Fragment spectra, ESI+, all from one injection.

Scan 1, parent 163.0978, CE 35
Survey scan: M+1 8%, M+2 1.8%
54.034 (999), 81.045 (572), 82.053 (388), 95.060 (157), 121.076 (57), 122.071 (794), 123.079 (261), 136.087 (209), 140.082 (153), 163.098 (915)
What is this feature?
The ion is C8H11N4+. It comes off at 1.8 min.
Peaks:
- 163.098 C8H11N4+ (precursor)
- 136.087 C7H10N3+
- 123.079 C6H9N3+•
- 122.071 C6H8N3+
- 121.076 C7H9N2+
- 95.060 C5H7N2+
- 81.045 C4H5N2+
- 54.034 C3H4N+

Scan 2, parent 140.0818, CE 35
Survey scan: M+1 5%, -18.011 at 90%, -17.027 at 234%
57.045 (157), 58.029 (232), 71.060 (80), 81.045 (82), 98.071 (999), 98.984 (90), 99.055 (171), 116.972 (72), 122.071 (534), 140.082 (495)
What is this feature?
The ion is C6H10N3O+. It comes off at 1.8 min.
Peaks:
- 140.082 C6H10N3O+ (precursor)
- 122.071 C6H8N3+
- 99.055 C4H7N2O+
- 98.071 C4H8N3+
- 81.045 C4H5N2+
- 71.060 C3H7N2+
- 58.029 C2H4NO+
- 57.045 C2H5N2+

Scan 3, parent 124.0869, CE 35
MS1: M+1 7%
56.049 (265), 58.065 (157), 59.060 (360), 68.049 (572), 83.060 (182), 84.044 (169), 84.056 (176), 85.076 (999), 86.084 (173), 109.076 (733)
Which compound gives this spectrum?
The ion is C6H10N3+. It comes off at 1.8 min.
Peaks:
- 85.076 C4H9N2+
- 84.056 C3H6N3+
- 83.060 C4H7N2+
- 68.049 C4H6N+
- 59.060 C2H7N2+
- 58.065 C3H8N+
- 56.049 C3H6N+

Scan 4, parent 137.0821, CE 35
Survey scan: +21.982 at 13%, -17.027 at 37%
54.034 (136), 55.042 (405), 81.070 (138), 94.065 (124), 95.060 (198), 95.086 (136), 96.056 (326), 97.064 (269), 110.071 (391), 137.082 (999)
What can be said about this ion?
The ion is C6H9N4+. It comes off at 1.8 min.
Peaks:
- 137.082 C6H9N4+ (precursor)
- 110.071 C5H8N3+
- 96.056 C4H6N3+
- 95.060 C5H7N2+
- 54.034 C3H4N+

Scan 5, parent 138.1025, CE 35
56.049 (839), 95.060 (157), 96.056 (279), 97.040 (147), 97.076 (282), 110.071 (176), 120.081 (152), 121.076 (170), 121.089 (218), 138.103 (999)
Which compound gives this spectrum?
The ion is C7H12N3+. It comes off at 1.8 min.
Peaks:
- 138.103 C7H12N3+ (precursor)
- 121.076 C7H9N2+
- 110.071 C5H8N3+
- 97.076 C5H9N2+
- 96.056 C4H6N3+
- 95.060 C5H7N2+
- 56.049 C3H6N+

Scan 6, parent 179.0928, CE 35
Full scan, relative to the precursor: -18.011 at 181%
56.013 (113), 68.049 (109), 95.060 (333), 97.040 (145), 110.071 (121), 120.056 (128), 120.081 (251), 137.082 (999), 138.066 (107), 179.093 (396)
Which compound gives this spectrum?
The ion is C8H11N4O+. It comes off at 1.8 min.
Peaks:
- 179.093 C8H11N4O+ (precursor)
- 138.066 C6H8N3O+
- 137.082 C6H9N4+
- 120.056 C6H6N3+
- 110.071 C5H8N3+
- 97.040 C4H5N2O+
- 95.060 C5H7N2+
- 68.049 C4H6N+
- 56.013 C2H2NO+

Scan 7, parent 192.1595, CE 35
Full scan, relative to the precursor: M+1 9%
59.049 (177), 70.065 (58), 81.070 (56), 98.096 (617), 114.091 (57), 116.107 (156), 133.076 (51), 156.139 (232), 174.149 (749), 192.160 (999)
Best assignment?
Triisopropanolamine, C9H21NO3, [M+H]+, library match (level 2). SMILES CC(O)CN(CC(C)O)CC(C)O. It comes off at 1.8 min.
Peaks:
- 192.160 C9H22NO3+ (precursor)
- 174.149 C9H20NO2+
- 156.139 C9H18NO+
- 116.107 C6H14NO+
- 114.091 C6H12NO+
- 98.096 C6H12N+
- 81.070 C6H9+
- 70.065 C4H8N+
- 59.049 C3H7O+

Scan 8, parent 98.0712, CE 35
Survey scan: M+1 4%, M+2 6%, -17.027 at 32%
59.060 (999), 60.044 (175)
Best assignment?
The ion is C4H8N3+. It comes off at 1.8 min.
Peaks:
- 59.060 C2H7N2+

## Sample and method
Organism: Homo sapiens
Instrument: Thermo Orbitrap Fusion Lumos Tribrid
Run details: material: pre-infusion CD19 CAR-T cells; clinical group: leukemia; method: HILIC positive mode; outcome: Long term responders; sample source: CAR-T cells
Project: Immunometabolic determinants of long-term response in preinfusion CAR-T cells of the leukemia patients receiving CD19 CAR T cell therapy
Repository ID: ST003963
